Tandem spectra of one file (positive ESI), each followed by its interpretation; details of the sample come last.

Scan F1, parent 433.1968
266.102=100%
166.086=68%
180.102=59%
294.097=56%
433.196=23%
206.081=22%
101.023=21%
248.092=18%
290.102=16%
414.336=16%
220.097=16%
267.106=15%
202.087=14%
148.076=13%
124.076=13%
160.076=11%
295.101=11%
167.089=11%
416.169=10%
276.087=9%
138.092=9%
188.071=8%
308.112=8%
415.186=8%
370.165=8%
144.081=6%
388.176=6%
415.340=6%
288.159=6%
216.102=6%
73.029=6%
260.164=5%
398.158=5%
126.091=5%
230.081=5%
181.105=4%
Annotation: Ion formula C22H29N2O7+; adduct and structure open. Confidence 0.98. RT = 216 s.
Peaks: 73.029 C3H5O2+; 101.023 C4H5O3+; 124.076 C7H10NO+; 126.091 C7H12NO+; 138.092 C8H12NO+; 144.081 C10H10N+; 148.076 C9H10NO+; 160.076 C10H10NO+; 166.086 C9H12NO2+; 180.102 C10H14NO2+; 188.071 C11H10NO2+; 202.087 C12H12NO2+; 206.081 C11H12NO3+; 216.102 C13H14NO2+; 220.097 C12H14NO3+; 230.081 C13H12NO3+; 248.092 C13H14NO4+; 260.164 C16H22NO2+; 266.102 C13H16NO5+; 276.087 C14H14NO5+; 288.159 C17H22NO3+; 290.102 C15H16NO5+; 294.097 C14H16NO6+; 308.112 C15H18NO6+; 370.165 C21H24NO5+ (loss of CH5NO2); 388.176 C21H26NO6+ (loss of CH3NO); 415.186 C22H27N2O6+ (loss of H2O); 416.169 C22H26NO7+ (loss of NH3); 433.196 precursor

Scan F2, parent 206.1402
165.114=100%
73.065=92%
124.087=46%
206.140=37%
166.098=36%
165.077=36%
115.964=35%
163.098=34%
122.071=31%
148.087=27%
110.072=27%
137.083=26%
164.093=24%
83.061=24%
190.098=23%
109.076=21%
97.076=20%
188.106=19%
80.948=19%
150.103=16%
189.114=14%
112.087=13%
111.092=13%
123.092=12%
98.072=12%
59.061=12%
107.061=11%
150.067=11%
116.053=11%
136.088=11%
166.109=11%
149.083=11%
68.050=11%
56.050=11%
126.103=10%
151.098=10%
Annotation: Ion formula C10H16N5+; adduct and structure open. Another ion of the same compound would help confirm this. Confidence 0.96. RT = 429 s.
Peaks: 56.050 C3H6N+; 59.061 C2H7N2+; 68.050 C4H6N+; 83.061 C4H7N2+; 97.076 C5H9N2+; 98.072 C4H8N3+; 107.061 C6H7N2+ (loss of C4H9N3); 109.076 C6H9N2+ (loss of C4H7N3); 110.072 C5H8N3+ (loss of C5H8N2); 111.092 C6H11N2+ (loss of C4H5N3); 112.087 C5H10N3+ (loss of C5H6N2); 122.071 C6H8N3+ (loss of C4H8N2); 123.092 C7H11N2+ (loss of C3H5N3); 124.087 C6H10N3+ (loss of C4H6N2); 126.103 C6H12N3+ (loss of C4H4N2); 136.088 C7H10N3+ (loss of C3H6N2); 137.083 C6H9N4+ (loss of C4H7N); 148.087 C8H10N3+ (loss of C2H6N2); 149.083 C7H9N4+ (loss of C3H7N); 150.103 C8H12N3+ (loss of C2H4N2); 151.098 C7H11N4+ (loss of C3H5N); 163.098 C8H11N4+ (loss of C2H5N); 164.093 C7H10N5+ (loss of C3H6); 165.114 C8H13N4+ (loss of C2H3N); 166.109 C7H12N5+ (loss of C3H4); 188.106 C10H12N4+•; 189.114 C10H13N4+ (loss of NH3); 206.140 precursor

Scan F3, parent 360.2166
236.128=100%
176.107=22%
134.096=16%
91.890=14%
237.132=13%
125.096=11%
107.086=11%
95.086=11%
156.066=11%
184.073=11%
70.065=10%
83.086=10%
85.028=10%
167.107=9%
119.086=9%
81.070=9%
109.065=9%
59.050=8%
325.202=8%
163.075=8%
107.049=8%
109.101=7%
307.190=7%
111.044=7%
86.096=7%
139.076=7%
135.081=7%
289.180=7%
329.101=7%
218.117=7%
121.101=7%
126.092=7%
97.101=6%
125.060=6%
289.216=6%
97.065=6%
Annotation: Ion formula C21H30NO4+; adduct and structure open. Confidence 0.95. RT = 215 s.
Peaks: 59.050 C3H7O+; 70.065 C4H8N+; 81.070 C6H9+; 83.086 C6H11+; 85.028 C4H5O2+; 86.096 C5H12N+; 95.086 C7H11+; 97.065 C6H9O+; 97.101 C7H13+; 107.049 C7H7O+; 107.086 C8H11+; 109.065 C7H9O+; 109.101 C8H13+; 111.044 C6H7O2+; 119.086 C9H11+; 121.101 C9H13+; 125.060 C7H9O2+; 125.096 C8H13O+; 126.092 C7H12NO+; 134.096 C9H12N+; 135.081 C9H11O+; 139.076 C8H11O2+; 156.066 C7H10NO3+; 163.075 C10H11O2+; 167.107 C10H15O2+; 176.107 C11H14NO+; 184.073 C9H12O4+•; 218.117 C13H16NO2+; 236.128 C13H18NO3+; 289.180 C18H25O3+ (loss of C3H5NO); 289.216 C19H29O2+ (loss of C2HNO2); 307.190 C18H27O4+ (loss of C3H3N)

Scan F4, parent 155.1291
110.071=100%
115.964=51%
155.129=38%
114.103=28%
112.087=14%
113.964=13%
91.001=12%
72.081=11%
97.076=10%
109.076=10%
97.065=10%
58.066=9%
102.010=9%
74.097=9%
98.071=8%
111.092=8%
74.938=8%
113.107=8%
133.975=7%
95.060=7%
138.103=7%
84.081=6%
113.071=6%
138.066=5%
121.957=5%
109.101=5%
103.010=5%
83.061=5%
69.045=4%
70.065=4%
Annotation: Ion formula C7H15N4+; adduct and structure open. Confidence 1.00. RT = 498 s.
Peaks: 58.066 C3H8N+ (loss of C4H7N3); 69.045 C3H5N2+ (loss of C4H10N2); 70.065 C4H8N+ (loss of C3H7N3); 72.081 C4H10N+ (loss of C3H5N3); 74.097 C4H12N+ (loss of C3H3N3); 83.061 C4H7N2+ (loss of C3H8N2); 84.081 C5H10N+ (loss of C2H5N3); 95.060 C5H7N2+ (loss of C2H8N2); 97.076 C5H9N2+ (loss of C2H6N2); 98.071 C4H8N3+ (loss of C3H7N); 109.076 C6H9N2+ (loss of CH6N2); 110.071 C5H8N3+ (loss of C2H7N); 111.092 C6H11N2+ (loss of CH4N2); 112.087 C5H10N3+ (loss of C2H5N); 113.107 C6H13N2+ (loss of CH2N2); 114.103 C5H12N3+ (loss of C2H3N); 138.103 C7H12N3+ (loss of NH3); 155.129 precursor

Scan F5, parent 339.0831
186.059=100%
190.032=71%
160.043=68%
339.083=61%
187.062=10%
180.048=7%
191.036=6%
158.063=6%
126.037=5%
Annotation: [M+H]+ of C15H18N2O3S2. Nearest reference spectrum Pyochelin Methyl Ester, COC(=O)C1CSC(C2CSC(c3ccccc3O)=N2)N1C; the fit is partial, so an isomer is as likely. RT = 311 s.
Peaks: 126.037 C6H8NS+; 158.063 C7H12NOS+; 160.043 C6H10NO2S+; 180.048 C9H10NOS+; 186.059 C8H12NO2S+; 190.032 C10H8NOS+; 339.083 precursor

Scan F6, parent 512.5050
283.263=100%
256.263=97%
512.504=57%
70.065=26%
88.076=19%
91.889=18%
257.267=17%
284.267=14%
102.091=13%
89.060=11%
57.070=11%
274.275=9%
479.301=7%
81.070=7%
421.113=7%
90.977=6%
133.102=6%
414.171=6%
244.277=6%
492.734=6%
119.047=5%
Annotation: Ion formula C32H66NO3+; adduct and structure open. Confidence 0.99. RT = 416 s.
Peaks: 57.070 C4H9+; 70.065 C4H8N+; 81.070 C6H9+; 88.076 C4H10NO+; 102.091 C5H12NO+; 133.102 C10H13+; 256.263 C16H34NO+; 274.275 C16H36NO2+; 283.263 C18H35O2+; 512.504 precursor

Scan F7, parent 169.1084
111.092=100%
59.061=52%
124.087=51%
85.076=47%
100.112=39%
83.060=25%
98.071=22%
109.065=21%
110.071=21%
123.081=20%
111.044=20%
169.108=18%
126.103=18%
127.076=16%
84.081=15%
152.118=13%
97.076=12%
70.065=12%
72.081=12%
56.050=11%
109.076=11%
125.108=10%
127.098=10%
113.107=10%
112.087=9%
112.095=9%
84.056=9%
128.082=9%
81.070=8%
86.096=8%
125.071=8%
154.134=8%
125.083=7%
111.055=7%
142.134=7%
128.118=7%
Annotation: Ion formula C7H13N4O+; adduct and structure open. Confidence 0.96. RT = 432 s.
Peaks: 56.050 C3H6N+; 59.061 C2H7N2+; 70.065 C4H8N+ (loss of C3H5N3O); 72.081 C4H10N+ (loss of C3H3N3O); 83.060 C4H7N2+ (loss of C3H6N2O); 84.056 C3H6N3+ (loss of C4H7NO); 84.081 C5H10N+ (loss of C2H3N3O); 85.076 C4H9N2+ (loss of C3H4N2O); 86.096 C5H12N+ (loss of C2HN3O); 97.076 C5H9N2+ (loss of C2H4N2O); 98.071 C4H8N3+ (loss of C3H5NO); 109.076 C6H9N2+ (loss of CH4N2O); 110.071 C5H8N3+ (loss of C2H5NO); 111.055 C5H7N2O+ (loss of C2H6N2); 111.092 C6H11N2+ (loss of CH2N2O); 112.087 C5H10N3+ (loss of C2H3NO); 113.107 C6H13N2+ (loss of CN2O); 124.087 C6H10N3+ (loss of CH3NO); 125.071 C6H9N2O+ (loss of CH4N2); 125.083 C5H9N4+ (loss of C2H4O); 126.103 C6H12N3+ (loss of HNCO); 127.098 C5H11N4+ (loss of C2H2O); 128.082 C5H10N3O+ (loss of C2H3N); 169.108 precursor

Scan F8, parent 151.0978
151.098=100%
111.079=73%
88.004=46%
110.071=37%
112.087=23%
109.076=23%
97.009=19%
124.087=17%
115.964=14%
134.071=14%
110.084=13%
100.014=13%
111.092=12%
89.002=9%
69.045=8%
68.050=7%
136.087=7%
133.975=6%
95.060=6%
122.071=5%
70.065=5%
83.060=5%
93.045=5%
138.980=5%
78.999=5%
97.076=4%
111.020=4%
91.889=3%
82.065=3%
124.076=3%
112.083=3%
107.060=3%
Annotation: Ion formula C7H11N4+; adduct and structure open. Confidence 0.96. RT = 496 s.
Peaks: 68.050 C4H6N+ (loss of C3H5N3); 69.045 C3H5N2+ (loss of C4H6N2); 70.065 C4H8N+ (loss of C3H3N3); 82.065 C5H8N+ (loss of C2H3N3); 83.060 C4H7N2+ (loss of C3H4N2); 93.045 C5H5N2+ (loss of C2H6N2); 95.060 C5H7N2+ (loss of C2H4N2); 97.076 C5H9N2+ (loss of C2H2N2); 107.060 C6H7N2+ (loss of CH4N2); 109.076 C6H9N2+ (loss of CH2N2); 110.071 C5H8N3+ (loss of C2H3N); 111.092 C6H11N2+ (loss of CN2); 112.087 C5H10N3+ (loss of C2HN); 122.071 C6H8N3+ (loss of CH3N); 124.087 C6H10N3+ (loss of HCN); 134.071 C7H8N3+ (loss of NH3); 151.098 precursor

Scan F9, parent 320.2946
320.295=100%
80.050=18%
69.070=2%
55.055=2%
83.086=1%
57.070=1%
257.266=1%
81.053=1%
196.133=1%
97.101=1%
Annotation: C21H38NO+; most likely C21H38NO as [M]+. No structure assigned. Confidence 0.85. RT = 253 s.
Peaks: 55.055 C4H7+; 57.070 C4H9+; 69.070 C5H9+; 80.050 C5H6N+; 83.086 C6H11+; 97.101 C7H13+; 320.295 precursor
Possible structures for C21H38NO [M]+ (probability): 16-pyridin-1-ium-1-ylhexadecan-1-ol, OCCCCCCCCCCCCCCCC[n+]1ccccc1 16%; something else 84%

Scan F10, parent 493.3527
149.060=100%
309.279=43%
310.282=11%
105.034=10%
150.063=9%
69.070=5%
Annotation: C29H49O6+; most likely C29H48O6 as [M+H]+. No structure assigned. Confidence 0.96. RT = 421 s.
Peaks: 69.070 C5H9+; 105.034 C7H5O+; 149.060 C9H9O2+; 309.279 C20H37O2+
Possible structures for C29H48O6 [M+H]+ (probability): CCCCCCC(O)CCCCCCCCCCC(=O)OCCOCCOC(=O)c1ccccc1 (in silico) 20%; something else 80%

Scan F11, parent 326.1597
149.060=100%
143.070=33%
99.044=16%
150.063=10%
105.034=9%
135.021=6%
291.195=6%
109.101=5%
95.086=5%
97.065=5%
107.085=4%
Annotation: C16H24NO6+; most likely C16H20O6 as [M+NH4]+. No structure assigned. Confidence 0.94. RT = 243 s.
Peaks: 95.086 C7H11+; 97.065 C6H9O+; 99.044 C5H7O2+; 105.034 C7H5O+; 107.085 C8H11+; 109.101 C8H13+; 143.070 C7H11O3+; 149.060 C9H9O2+
Possible structures for C16H20O6 [M+NH4]+ (probability): CC(=O)CCC(=O)OCCOCCOC(=O)c1ccccc1 (in silico) 20%; something else 80%

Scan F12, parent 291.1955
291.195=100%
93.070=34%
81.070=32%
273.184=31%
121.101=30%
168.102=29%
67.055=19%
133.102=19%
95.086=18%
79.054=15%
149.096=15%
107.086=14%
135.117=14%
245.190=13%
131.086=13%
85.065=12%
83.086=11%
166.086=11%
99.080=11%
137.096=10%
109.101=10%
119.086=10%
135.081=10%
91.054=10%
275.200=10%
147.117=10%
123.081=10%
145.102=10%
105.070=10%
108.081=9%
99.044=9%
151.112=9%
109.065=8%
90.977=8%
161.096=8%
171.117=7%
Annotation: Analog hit: FA 18:2;O3 | [M+H-2H2O]+ | delta -2.0157 | -H2. 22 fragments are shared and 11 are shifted. That gives C18H27O3+. The scaffold is a hypothesis. RT = 265 s.
Peaks: 67.055 C5H7+; 79.054 C6H7+; 81.070 C6H9+; 83.086 C6H11+; 91.054 C7H7+; 93.070 C7H9+; 95.086 C7H11+; 105.070 C8H9+; 107.086 C8H11+; 109.065 C7H9O+; 109.101 C8H13+; 119.086 C9H11+; 121.101 C9H13+; 123.081 C8H11O+; 131.086 C10H11+; 133.102 C10H13+; 135.081 C9H11O+; 135.117 C10H15+; 137.096 C9H13O+; 145.102 C11H13+; 147.117 C11H15+; 149.096 C10H13O+; 151.112 C10H15O+; 161.096 C11H13O+; 171.117 C13H15+; 245.190 C17H25O+ (loss of CH2O2); 273.184 C18H25O2+ (loss of H2O); 291.195 precursor

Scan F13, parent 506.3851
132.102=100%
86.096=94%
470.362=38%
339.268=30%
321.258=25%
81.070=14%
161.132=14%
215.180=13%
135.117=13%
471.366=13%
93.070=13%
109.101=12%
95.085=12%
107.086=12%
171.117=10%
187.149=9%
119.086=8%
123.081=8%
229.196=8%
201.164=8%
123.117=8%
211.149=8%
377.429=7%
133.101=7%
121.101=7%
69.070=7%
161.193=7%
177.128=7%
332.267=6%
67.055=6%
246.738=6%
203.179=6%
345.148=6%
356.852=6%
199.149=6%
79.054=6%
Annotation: C30H51NO5, [M+H]+: Leucine conjugated chenodeoxycholic acid or an isomer (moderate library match). CC(C)CC(NC(=O)CCC(C)C1CCC2C3C(O)CC4CC(O)CCC4(C)C3CCC12C)C(=O)O Alternative with the same formula: Ile-CDCA (CCC(C)C(NC(=O)CCC(C)C1CCC2C3C(O)CC4CC(O)CCC4(C)C3CCC12C)C(=O)O). RT = 307 s.
Peaks: 81.070 C6H9+; 86.096 C5H12N+; 93.070 C7H9+; 95.085 C7H11+; 107.086 C8H11+; 109.101 C8H13+; 119.086 C9H11+; 121.101 C9H13+; 132.102 C6H14NO2+; 133.101 C10H13+; 135.117 C10H15+; 161.132 C12H17+; 177.128 C12H17O+; 187.149 C14H19+; 199.149 C15H19+; 201.164 C15H21+; 203.179 C15H23+; 211.149 C16H19+; 215.180 C16H23+; 229.196 C17H25+; 470.362 C30H48NO3+ (loss of 2 H2O)

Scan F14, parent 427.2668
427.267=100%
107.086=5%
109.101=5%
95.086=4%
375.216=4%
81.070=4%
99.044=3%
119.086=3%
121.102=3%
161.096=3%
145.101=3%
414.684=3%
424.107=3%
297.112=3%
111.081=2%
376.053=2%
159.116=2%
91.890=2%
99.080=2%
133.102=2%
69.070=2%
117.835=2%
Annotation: C21H40NaO7+; most likely C21H40O7 as [M+Na]+. No structure assigned. Another ion of the same compound would help confirm this. Confidence 0.90. RT = 249 s.
Peaks: 69.070 C5H9+; 81.070 C6H9+; 95.086 C7H11+; 99.044 C5H7O2+; 99.080 C6H11O+; 107.086 C8H11+; 109.101 C8H13+; 111.081 C7H11O+; 119.086 C9H11+; 121.102 C9H13+; 133.102 C10H13+; 145.101 C11H13+; 159.116 C12H15+; 161.096 C11H13O+; 427.267 precursor

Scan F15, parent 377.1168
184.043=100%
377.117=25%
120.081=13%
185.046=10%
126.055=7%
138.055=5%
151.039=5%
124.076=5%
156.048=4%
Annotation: C18H21N2O5S+; most likely C18H20N2O5S as [M+H]+. No structure assigned. Confidence 0.80. RT = 200 s.
Peaks: 120.081 C8H10N+; 124.076 C7H10NO+; 126.055 C6H8NO2+; 138.055 C7H8NO2+; 151.039 C8H7O3+; 156.048 C7H10NOS+; 184.043 C8H10NO2S+; 377.117 precursor

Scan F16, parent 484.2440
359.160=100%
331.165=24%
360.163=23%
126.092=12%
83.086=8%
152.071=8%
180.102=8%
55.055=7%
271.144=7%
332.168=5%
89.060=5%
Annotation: Ion formula C26H34N3O6+; adduct and structure open. Likely class: Tetrapyrroles and derivatives. Confidence 0.98. RT = 216 s.
Peaks: 55.055 C4H7+; 83.086 C6H11+; 126.092 C7H12NO+; 152.071 C8H10NO2+; 180.102 C10H14NO2+; 271.144 C16H19N2O2+; 331.165 C18H23N2O4+; 359.160 C19H23N2O5+

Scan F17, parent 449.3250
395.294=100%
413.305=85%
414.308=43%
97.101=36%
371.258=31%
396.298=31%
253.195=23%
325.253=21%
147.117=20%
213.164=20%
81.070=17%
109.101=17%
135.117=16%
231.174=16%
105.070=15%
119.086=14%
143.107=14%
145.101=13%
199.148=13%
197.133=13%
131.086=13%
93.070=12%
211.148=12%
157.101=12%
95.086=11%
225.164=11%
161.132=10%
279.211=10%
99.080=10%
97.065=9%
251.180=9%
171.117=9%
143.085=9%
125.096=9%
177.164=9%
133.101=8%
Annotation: Ion formula C27H45O5+; adduct and structure open. Confidence 0.99. RT = 284 s.
Peaks: 81.070 C6H9+; 93.070 C7H9+; 95.086 C7H11+; 97.065 C6H9O+; 97.101 C7H13+; 99.080 C6H11O+; 105.070 C8H9+; 109.101 C8H13+; 119.086 C9H11+; 125.096 C8H13O+; 131.086 C10H11+; 133.101 C10H13+; 135.117 C10H15+; 143.085 C11H11+; 143.107 C8H15O2+; 145.101 C11H13+; 147.117 C11H15+; 157.101 C12H13+; 161.132 C12H17+; 171.117 C13H15+; 177.164 C13H21+; 197.133 C15H17+; 199.148 C15H19+; 211.148 C16H19+; 213.164 C16H21+; 225.164 C17H21+; 231.174 C16H23O+; 371.258 C24H35O3+ (loss of C3H10O2); 395.294 C27H39O2+ (loss of 3 H2O); 413.305 C27H41O3+ (loss of 2 H2O)

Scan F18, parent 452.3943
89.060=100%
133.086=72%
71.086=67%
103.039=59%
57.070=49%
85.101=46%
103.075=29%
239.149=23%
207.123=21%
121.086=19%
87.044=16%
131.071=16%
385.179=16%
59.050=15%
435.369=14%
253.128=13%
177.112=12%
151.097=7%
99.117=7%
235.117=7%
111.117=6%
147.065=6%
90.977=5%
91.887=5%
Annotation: C24H54NO6+; most likely C24H50O6 as [M+NH4]+. No structure assigned. Confidence 0.92. RT = 374 s.
Peaks: 57.070 C4H9+; 59.050 C3H7O+; 71.086 C5H11+; 85.101 C6H13+; 87.044 C4H7O2+; 99.117 C7H15+; 103.039 C4H7O3+; 103.075 C5H11O2+; 111.117 C8H15+; 121.086 C5H13O3+; 131.071 C6H11O3+; 147.065 C6H11O4+; 151.097 C6H15O4+; 207.123 C9H19O5+; 239.149 C10H23O6+; 435.369 C24H51O6+ (loss of NH3)
Possible structures for C24H50O6 [M+NH4]+ (probability): CCCCCCCCCCCCCCOCCOCCOCCOCCOCCO 49%; something else 51%
